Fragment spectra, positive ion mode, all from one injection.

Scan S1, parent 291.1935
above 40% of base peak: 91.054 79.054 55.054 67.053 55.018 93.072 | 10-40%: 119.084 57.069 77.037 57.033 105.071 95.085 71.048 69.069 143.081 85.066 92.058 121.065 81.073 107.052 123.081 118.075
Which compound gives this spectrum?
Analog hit: Oxandrolone | CC12COC(=O)CC1CCC1C2CCC2(C)C1CCC2(C)O | [M+H]+ | delta -16.0313 | -CH4. Likely C18H26O3, observed as [M+H]+. The link is tentative. Retention 1.9 min.
Annotated peaks: 55.018 C3H3O+; 55.054 C4H7+; 57.069 C4H9+; 67.053 C5H7+; 69.069 C5H9+; 71.048 C4H7O+; 77.037 C6H5+; 79.054 C6H7+; 91.054 C7H7+; 95.085 C7H11+; 105.071 C8H9+; 119.084 C9H11+

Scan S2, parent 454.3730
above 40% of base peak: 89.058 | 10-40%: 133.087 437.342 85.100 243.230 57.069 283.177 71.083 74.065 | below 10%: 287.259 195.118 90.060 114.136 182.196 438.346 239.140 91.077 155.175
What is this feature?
Composition C23H52NO7+; not identified further. Class: Organooxygen compounds. Estimated probability 1.00. Retention 2.5 min.
Annotated peaks: 57.069 C4H9+; 85.100 C6H13+; 89.058 C4H9O2+; 243.230 C15H31O2+; 283.177 C12H27O7+; 437.342 C23H49O7+ loss of NH3

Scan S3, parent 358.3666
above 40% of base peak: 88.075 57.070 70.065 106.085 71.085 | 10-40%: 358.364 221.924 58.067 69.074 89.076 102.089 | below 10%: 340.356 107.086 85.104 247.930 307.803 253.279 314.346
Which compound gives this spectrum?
Composition C22H48NO2+; not identified further. Estimated probability 1.00. Retention 2.8 min.
Annotated peaks: 57.070 C4H9+; 71.085 C5H11+; 340.356 C22H46NO+ loss of H2O; 358.364 C22H48NO2+ (precursor)

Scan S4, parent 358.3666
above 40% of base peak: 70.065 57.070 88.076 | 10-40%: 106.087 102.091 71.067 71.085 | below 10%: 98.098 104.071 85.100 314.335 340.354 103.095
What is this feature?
Composition C22H48NO2+; not identified further. Estimated probability 1.00. Retention 2.9 min.
Annotated peaks: 57.070 C4H9+; 71.085 C5H11+; 85.100 C6H13+; 340.354 C22H46NO+ loss of H2O

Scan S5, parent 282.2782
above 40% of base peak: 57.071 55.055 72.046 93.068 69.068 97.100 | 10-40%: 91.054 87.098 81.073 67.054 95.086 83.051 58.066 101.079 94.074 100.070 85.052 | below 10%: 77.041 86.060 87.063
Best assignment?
Composition C18H36NO+; not identified further. Estimated probability 0.94. Retention 3.0 min.
Annotated peaks: 55.055 C4H7+; 57.071 C4H9+; 58.066 C3H8N+; 67.054 C5H7+; 72.046 C3H6NO+; 86.060 C4H8NO+; 91.054 C7H7+; 93.068 C7H9+; 95.086 C7H11+; 97.100 C7H13+

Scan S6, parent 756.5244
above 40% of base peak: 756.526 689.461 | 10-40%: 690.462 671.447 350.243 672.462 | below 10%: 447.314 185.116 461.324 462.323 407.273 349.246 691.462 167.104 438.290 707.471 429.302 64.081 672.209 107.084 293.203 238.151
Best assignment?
Composition C41H74NO11+; not identified further. Estimated probability 0.98. Retention 3.0 min.
Annotated peaks: 107.084 C8H11+; 185.116 C10H17O3+; 407.273 C31H35+; 461.324 C28H45O5+; 462.323 C27H44NO5+; 671.447 C40H63O8+ loss of CH11NO3; 672.462 C36H66NO10+ loss of C5H8O; 689.461 C40H65O9+ loss of CH9NO2; 690.462 C39H64NO9+ loss of C2H10O2; 707.471 C40H67O10+ loss of CH7NO; 756.526 C41H74NO11+ (precursor)

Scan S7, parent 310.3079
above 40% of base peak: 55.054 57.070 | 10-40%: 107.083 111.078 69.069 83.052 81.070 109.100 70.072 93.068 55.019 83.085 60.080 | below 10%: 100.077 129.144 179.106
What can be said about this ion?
Composition C20H40NO+; not identified further. Estimated probability 0.98. Retention 3.3 min.
Annotated peaks: 55.019 C3H3O+; 55.054 C4H7+; 57.070 C4H9+; 60.080 C3H10N+; 69.069 C5H9+; 81.070 C6H9+; 83.085 C6H11+; 93.068 C7H9+; 109.100 C8H13+

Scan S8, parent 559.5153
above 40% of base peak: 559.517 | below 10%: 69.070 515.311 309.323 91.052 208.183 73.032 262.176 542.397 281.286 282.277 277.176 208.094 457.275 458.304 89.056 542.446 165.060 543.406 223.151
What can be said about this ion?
Likely formula C34H68N2O2 ([M+Na]+, ion C34H68N2NaO2+). Class: Fatty Acyls. Another ion of the same compound would help confirm this. Estimated probability 0.91. Retention 3.7 min.
Annotated peaks: 69.070 C5H9+; 262.176 C14H25NNaO2+; 282.277 C18H36NO+; 309.323 C20H41N2+; 559.517 C34H68N2NaO2+ (precursor)

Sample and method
Species: Antarctic bacteria
Mass spectrometer: Agilent QTOF
Preparation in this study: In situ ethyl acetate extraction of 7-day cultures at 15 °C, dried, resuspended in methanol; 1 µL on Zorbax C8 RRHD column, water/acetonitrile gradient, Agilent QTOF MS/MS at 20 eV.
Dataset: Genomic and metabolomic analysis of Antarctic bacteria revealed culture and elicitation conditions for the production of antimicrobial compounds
